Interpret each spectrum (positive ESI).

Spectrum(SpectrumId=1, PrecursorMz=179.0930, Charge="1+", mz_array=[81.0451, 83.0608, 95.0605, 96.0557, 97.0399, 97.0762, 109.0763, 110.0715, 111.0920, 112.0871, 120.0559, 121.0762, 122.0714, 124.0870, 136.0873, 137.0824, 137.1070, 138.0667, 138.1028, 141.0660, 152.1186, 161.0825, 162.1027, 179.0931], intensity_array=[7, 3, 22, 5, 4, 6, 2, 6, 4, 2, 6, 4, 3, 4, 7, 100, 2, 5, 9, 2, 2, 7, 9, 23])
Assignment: Ion formula C8H11N4O+; adduct and structure open. tR 8.0 min.
Fragment ions: m/z 81.0451 C4H5N2+ (loss of C4H6N2O); m/z 95.0605 C5H7N2+ (loss of C3H4N2O); m/z 96.0557 C4H6N3+ (loss of C4H5NO); m/z 97.0399 C4H5N2O+ (loss of C4H6N2); m/z 97.0762 C5H9N2+ (loss of C3H2N2O); m/z 110.0715 C5H8N3+ (loss of C3H3NO); m/z 120.0559 C6H6N3+ (loss of C2H5NO); m/z 121.0762 C7H9N2+ (loss of CH2N2O); m/z 136.0873 C7H10N3+ (loss of HNCO); m/z 137.0824 C6H9N4+ (loss of C2H2O); m/z 138.0667 C6H8N3O+ (loss of C2H3N); m/z 161.0825 C8H9N4+ (loss of H2O); m/z 179.0931 C8H11N4O+ precursor

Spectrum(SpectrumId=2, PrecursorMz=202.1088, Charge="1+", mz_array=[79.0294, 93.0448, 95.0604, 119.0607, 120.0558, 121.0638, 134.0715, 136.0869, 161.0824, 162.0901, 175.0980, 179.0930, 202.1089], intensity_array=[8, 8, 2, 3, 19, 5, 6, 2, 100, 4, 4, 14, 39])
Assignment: Ion formula C10H12N5+; adduct and structure open. tR 8.0 min.
Fragment ions: m/z 79.0294 C4H3N2+; m/z 93.0448 C5H5N2+; m/z 120.0558 C6H6N3+ (loss of C4H6N2); m/z 134.0715 C7H8N3+ (loss of C3H4N2); m/z 161.0824 C8H9N4+ (loss of C2H3N); m/z 175.0980 C9H11N4+ (loss of HCN); m/z 202.1089 C10H12N5+ precursor

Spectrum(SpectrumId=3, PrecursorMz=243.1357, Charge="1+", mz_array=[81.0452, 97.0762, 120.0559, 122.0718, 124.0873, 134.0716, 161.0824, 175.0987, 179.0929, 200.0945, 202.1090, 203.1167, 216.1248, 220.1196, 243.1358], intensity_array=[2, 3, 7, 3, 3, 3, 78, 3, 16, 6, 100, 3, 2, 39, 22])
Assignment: Ion formula C12H15N6+; adduct and structure open. Another ion of the same compound would help confirm this. tR 8.0 min.
Fragment ions: m/z 120.0559 C6H6N3+; m/z 161.0824 C8H9N4+ (loss of C4H6N2); m/z 202.1090 C10H12N5+ (loss of C2H3N); m/z 243.1358 C12H15N6+ precursor

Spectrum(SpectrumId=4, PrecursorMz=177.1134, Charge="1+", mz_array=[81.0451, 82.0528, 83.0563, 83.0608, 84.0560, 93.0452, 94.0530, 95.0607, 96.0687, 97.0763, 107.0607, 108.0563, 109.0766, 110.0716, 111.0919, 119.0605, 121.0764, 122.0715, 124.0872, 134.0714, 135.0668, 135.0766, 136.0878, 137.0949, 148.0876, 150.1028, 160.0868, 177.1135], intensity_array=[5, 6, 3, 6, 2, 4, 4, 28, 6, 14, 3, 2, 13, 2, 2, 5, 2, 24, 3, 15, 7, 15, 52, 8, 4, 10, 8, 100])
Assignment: Ion formula C9H13N4+; adduct and structure open. tR 8.0 min.
Fragment ions: m/z 81.0451 C4H5N2+ (loss of C5H8N2); m/z 83.0608 C4H7N2+ (loss of C5H6N2); m/z 84.0560 C3H6N3+ (loss of C6H7N); m/z 93.0452 C5H5N2+ (loss of C4H8N2); m/z 95.0607 C5H7N2+ (loss of C4H6N2); m/z 97.0763 C5H9N2+ (loss of C4H4N2); m/z 107.0607 C6H7N2+ (loss of C3H6N2); m/z 108.0563 C5H6N3+ (loss of C4H7N); m/z 109.0766 C6H9N2+ (loss of C3H4N2); m/z 110.0716 C5H8N3+ (loss of C4H5N); m/z 111.0919 C6H11N2+ (loss of C3H2N2); m/z 119.0605 C7H7N2+ (loss of C2H6N2); m/z 121.0764 C7H9N2+ (loss of C2H4N2); m/z 122.0715 C6H8N3+ (loss of C3H5N); m/z 124.0872 C6H10N3+ (loss of C3H3N); m/z 134.0714 C7H8N3+ (loss of C2H5N); m/z 135.0668 C6H7N4+ (loss of C3H6); m/z 136.0878 C7H10N3+ (loss of C2H3N); m/z 137.0949 C7H11N3+•; m/z 148.0876 C8H10N3+ (loss of CH3N); m/z 150.1028 C8H12N3+ (loss of HCN); m/z 160.0868 C9H10N3+ (loss of NH3); m/z 177.1135 C9H13N4+ precursor

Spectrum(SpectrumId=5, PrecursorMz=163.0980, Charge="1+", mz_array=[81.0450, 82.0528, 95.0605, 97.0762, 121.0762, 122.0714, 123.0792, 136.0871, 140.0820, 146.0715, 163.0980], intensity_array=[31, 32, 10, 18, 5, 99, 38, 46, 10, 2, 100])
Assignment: Ion formula C8H11N4+; adduct and structure open. tR 8.1 min.
Fragment ions: m/z 81.0450 C4H5N2+ (loss of C4H6N2); m/z 95.0605 C5H7N2+ (loss of C3H4N2); m/z 97.0762 C5H9N2+ (loss of C3H2N2); m/z 121.0762 C7H9N2+ (loss of CH2N2); m/z 122.0714 C6H8N3+ (loss of C2H3N); m/z 123.0792 C6H9N3+•; m/z 136.0871 C7H10N3+ (loss of HCN); m/z 163.0980 C8H11N4+ precursor

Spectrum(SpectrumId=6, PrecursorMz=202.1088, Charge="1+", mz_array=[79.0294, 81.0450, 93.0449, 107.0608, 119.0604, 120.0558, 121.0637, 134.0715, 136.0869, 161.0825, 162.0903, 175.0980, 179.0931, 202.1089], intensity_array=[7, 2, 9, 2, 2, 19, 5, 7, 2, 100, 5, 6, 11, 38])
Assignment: Ion formula C10H12N5+; adduct and structure open. tR 8.1 min.
Fragment ions: m/z 79.0294 C4H3N2+; m/z 93.0449 C5H5N2+; m/z 120.0558 C6H6N3+ (loss of C4H6N2); m/z 134.0715 C7H8N3+ (loss of C3H4N2); m/z 161.0825 C8H9N4+ (loss of C2H3N); m/z 175.0980 C9H11N4+ (loss of HCN); m/z 202.1089 C10H12N5+ precursor

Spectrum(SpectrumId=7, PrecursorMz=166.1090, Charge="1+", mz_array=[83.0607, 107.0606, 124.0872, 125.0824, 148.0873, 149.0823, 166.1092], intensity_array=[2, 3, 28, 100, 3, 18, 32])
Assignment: Ion formula C7H12N5+; adduct and structure open. tR 8.1 min.
Fragment ions: m/z 124.0872 C6H10N3+ (loss of CH2N2); m/z 125.0824 C5H9N4+ (loss of C2H3N); m/z 149.0823 C7H9N4+ (loss of NH3); m/z 166.1092 C7H12N5+ precursor

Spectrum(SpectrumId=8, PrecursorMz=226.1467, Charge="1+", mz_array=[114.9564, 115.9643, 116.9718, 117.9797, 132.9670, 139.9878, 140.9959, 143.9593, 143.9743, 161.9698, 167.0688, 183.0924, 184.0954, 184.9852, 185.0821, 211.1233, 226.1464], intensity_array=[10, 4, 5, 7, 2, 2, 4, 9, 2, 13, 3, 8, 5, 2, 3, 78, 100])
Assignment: No annotation. tR 8.2 min.

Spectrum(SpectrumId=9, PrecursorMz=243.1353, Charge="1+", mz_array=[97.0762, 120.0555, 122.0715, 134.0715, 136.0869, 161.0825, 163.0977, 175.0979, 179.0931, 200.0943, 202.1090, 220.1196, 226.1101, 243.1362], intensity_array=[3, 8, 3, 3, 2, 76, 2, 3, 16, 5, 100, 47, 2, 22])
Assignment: Ion formula C12H15N6+; adduct and structure open. Another ion of the same compound would help confirm this. tR 8.2 min.
Fragment ions: m/z 120.0555 C6H6N3+; m/z 161.0825 C8H9N4+ (loss of C4H6N2); m/z 200.0943 C10H10N5+ (loss of C2H5N); m/z 202.1090 C10H12N5+ (loss of C2H3N); m/z 243.1362 C12H15N6+ precursor

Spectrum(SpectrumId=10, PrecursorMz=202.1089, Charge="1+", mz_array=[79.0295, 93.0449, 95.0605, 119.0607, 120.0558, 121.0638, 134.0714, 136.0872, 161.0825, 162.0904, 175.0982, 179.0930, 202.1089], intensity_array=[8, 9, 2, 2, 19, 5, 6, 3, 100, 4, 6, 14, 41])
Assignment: Ion formula C10H12N5+; adduct and structure open. tR 8.2 min.
Fragment ions: m/z 79.0295 C4H3N2+; m/z 93.0449 C5H5N2+; m/z 120.0558 C6H6N3+ (loss of C4H6N2); m/z 134.0714 C7H8N3+ (loss of C3H4N2); m/z 161.0825 C8H9N4+ (loss of C2H3N); m/z 175.0982 C9H11N4+ (loss of HCN); m/z 202.1089 C10H12N5+ precursor

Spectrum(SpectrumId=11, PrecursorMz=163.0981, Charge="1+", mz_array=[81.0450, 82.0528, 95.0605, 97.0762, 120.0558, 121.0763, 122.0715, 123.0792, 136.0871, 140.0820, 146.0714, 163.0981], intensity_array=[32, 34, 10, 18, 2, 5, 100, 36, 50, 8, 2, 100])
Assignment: Ion formula C8H11N4+; adduct and structure open. tR 8.2 min.
Fragment ions: m/z 81.0450 C4H5N2+ (loss of C4H6N2); m/z 95.0605 C5H7N2+ (loss of C3H4N2); m/z 97.0762 C5H9N2+ (loss of C3H2N2); m/z 121.0763 C7H9N2+ (loss of CH2N2); m/z 122.0715 C6H8N3+ (loss of C2H3N); m/z 123.0792 C6H9N3+•; m/z 136.0871 C7H10N3+ (loss of HCN); m/z 163.0981 C8H11N4+ precursor

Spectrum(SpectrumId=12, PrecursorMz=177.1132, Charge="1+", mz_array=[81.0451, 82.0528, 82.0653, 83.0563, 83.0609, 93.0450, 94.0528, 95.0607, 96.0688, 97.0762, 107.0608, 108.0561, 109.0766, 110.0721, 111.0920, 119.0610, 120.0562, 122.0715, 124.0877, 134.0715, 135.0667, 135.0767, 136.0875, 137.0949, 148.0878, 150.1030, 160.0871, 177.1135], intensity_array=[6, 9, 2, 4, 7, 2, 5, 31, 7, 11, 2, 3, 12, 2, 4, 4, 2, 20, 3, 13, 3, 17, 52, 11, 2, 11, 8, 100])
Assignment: Ion formula C9H13N4+; adduct and structure open. tR 8.2 min.
Fragment ions: m/z 81.0451 C4H5N2+ (loss of C5H8N2); m/z 83.0609 C4H7N2+ (loss of C5H6N2); m/z 93.0450 C5H5N2+ (loss of C4H8N2); m/z 95.0607 C5H7N2+ (loss of C4H6N2); m/z 97.0762 C5H9N2+ (loss of C4H4N2); m/z 107.0608 C6H7N2+ (loss of C3H6N2); m/z 108.0561 C5H6N3+ (loss of C4H7N); m/z 109.0766 C6H9N2+ (loss of C3H4N2); m/z 110.0721 C5H8N3+ (loss of C4H5N); m/z 111.0920 C6H11N2+ (loss of C3H2N2); m/z 119.0610 C7H7N2+ (loss of C2H6N2); m/z 120.0562 C6H6N3+ (loss of C3H7N); m/z 122.0715 C6H8N3+ (loss of C3H5N); m/z 124.0877 C6H10N3+ (loss of C3H3N); m/z 134.0715 C7H8N3+ (loss of C2H5N); m/z 135.0667 C6H7N4+ (loss of C3H6); m/z 136.0875 C7H10N3+ (loss of C2H3N); m/z 137.0949 C7H11N3+•; m/z 148.0878 C8H10N3+ (loss of CH3N); m/z 150.1030 C8H12N3+ (loss of HCN); m/z 160.0871 C9H10N3+ (loss of NH3); m/z 177.1135 C9H13N4+ precursor

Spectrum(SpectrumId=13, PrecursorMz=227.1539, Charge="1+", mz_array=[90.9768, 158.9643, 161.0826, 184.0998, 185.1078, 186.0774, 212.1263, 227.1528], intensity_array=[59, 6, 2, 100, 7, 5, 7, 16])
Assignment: [M+H]+ of C15H18N2: N-Isopropyl-N-phenyl-p-phenylenediamine, CC(C)Nc1ccc(Nc2ccccc2)cc1. tR 8.3 min.
Fragment ions: m/z 184.0998 C12H12N2+•; m/z 185.1078 C12H13N2+ (loss of C3H6); m/z 227.1528 C15H19N2+ precursor
Possible structures for C15H18N2 [M+H]+ (probability): 0.99 N-Isopropyl-N-phenyl-p-phenylenediamine, CC(C)Nc1ccc(Nc2ccccc2)cc1; 0.01 something else

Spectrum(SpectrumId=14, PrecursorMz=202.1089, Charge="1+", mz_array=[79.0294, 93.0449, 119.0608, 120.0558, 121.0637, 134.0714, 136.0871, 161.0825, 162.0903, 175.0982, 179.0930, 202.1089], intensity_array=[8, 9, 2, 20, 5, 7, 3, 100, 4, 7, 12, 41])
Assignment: Ion formula C10H12N5+; adduct and structure open. tR 8.3 min.
Fragment ions: m/z 79.0294 C4H3N2+; m/z 93.0449 C5H5N2+; m/z 120.0558 C6H6N3+ (loss of C4H6N2); m/z 134.0714 C7H8N3+ (loss of C3H4N2); m/z 161.0825 C8H9N4+ (loss of C2H3N); m/z 175.0982 C9H11N4+ (loss of HCN); m/z 202.1089 C10H12N5+ precursor

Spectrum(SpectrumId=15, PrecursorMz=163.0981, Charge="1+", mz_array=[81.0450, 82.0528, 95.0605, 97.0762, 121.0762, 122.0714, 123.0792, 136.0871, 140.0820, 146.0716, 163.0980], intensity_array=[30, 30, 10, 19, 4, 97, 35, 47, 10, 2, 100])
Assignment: Ion formula C8H11N4+; adduct and structure open. tR 8.3 min.
Fragment ions: m/z 81.0450 C4H5N2+ (loss of C4H6N2); m/z 95.0605 C5H7N2+ (loss of C3H4N2); m/z 97.0762 C5H9N2+ (loss of C3H2N2); m/z 121.0762 C7H9N2+ (loss of CH2N2); m/z 122.0714 C6H8N3+ (loss of C2H3N); m/z 123.0792 C6H9N3+•; m/z 136.0871 C7H10N3+ (loss of HCN); m/z 163.0980 C8H11N4+ precursor

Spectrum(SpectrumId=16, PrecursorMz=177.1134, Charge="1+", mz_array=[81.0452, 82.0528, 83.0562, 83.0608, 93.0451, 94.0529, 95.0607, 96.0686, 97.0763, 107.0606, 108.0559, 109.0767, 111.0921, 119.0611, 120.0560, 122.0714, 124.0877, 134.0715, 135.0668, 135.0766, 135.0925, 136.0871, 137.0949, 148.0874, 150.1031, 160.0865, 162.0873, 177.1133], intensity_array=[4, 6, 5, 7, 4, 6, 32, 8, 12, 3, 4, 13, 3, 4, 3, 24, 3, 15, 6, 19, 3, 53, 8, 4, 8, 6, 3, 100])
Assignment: Ion formula C9H13N4+; adduct and structure open. tR 8.3 min.
Fragment ions: m/z 81.0452 C4H5N2+ (loss of C5H8N2); m/z 83.0608 C4H7N2+ (loss of C5H6N2); m/z 93.0451 C5H5N2+ (loss of C4H8N2); m/z 94.0529 C5H6N2+•; m/z 95.0607 C5H7N2+ (loss of C4H6N2); m/z 97.0763 C5H9N2+ (loss of C4H4N2); m/z 107.0606 C6H7N2+ (loss of C3H6N2); m/z 108.0559 C5H6N3+ (loss of C4H7N); m/z 109.0767 C6H9N2+ (loss of C3H4N2); m/z 111.0921 C6H11N2+ (loss of C3H2N2); m/z 119.0611 C7H7N2+ (loss of C2H6N2); m/z 120.0560 C6H6N3+ (loss of C3H7N); m/z 122.0714 C6H8N3+ (loss of C3H5N); m/z 124.0877 C6H10N3+ (loss of C3H3N); m/z 134.0715 C7H8N3+ (loss of C2H5N); m/z 135.0668 C6H7N4+ (loss of C3H6); m/z 135.0925 C8H11N2+ (loss of CH2N2); m/z 136.0871 C7H10N3+ (loss of C2H3N); m/z 137.0949 C7H11N3+•; m/z 148.0874 C8H10N3+ (loss of CH3N); m/z 150.1031 C8H12N3+ (loss of HCN); m/z 160.0865 C9H10N3+ (loss of NH3); m/z 177.1133 C9H13N4+ precursor

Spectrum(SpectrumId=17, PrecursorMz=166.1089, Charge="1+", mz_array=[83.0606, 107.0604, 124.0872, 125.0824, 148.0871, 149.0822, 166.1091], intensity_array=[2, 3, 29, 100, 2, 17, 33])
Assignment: Ion formula C7H12N5+; adduct and structure open. tR 8.3 min.
Fragment ions: m/z 124.0872 C6H10N3+ (loss of CH2N2); m/z 125.0824 C5H9N4+ (loss of C2H3N); m/z 149.0822 C7H9N4+ (loss of NH3); m/z 166.1091 C7H12N5+ precursor

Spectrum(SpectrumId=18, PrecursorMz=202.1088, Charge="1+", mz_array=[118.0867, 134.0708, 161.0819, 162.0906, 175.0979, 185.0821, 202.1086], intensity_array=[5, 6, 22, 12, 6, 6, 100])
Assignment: Ion formula C10H12N5+; adduct and structure open. tR 8.4 min.
Fragment ions: m/z 134.0708 C7H8N3+ (loss of C3H4N2); m/z 161.0819 C8H9N4+ (loss of C2H3N); m/z 162.0906 C8H10N4+•; m/z 175.0979 C9H11N4+ (loss of HCN); m/z 185.0821 C10H9N4+ (loss of NH3); m/z 202.1086 C10H12N5+ precursor

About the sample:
Source: Mus musculus
MS platform: Q Exactive
Material: feces
Dataset: IHCair BSH mouse fecal QE
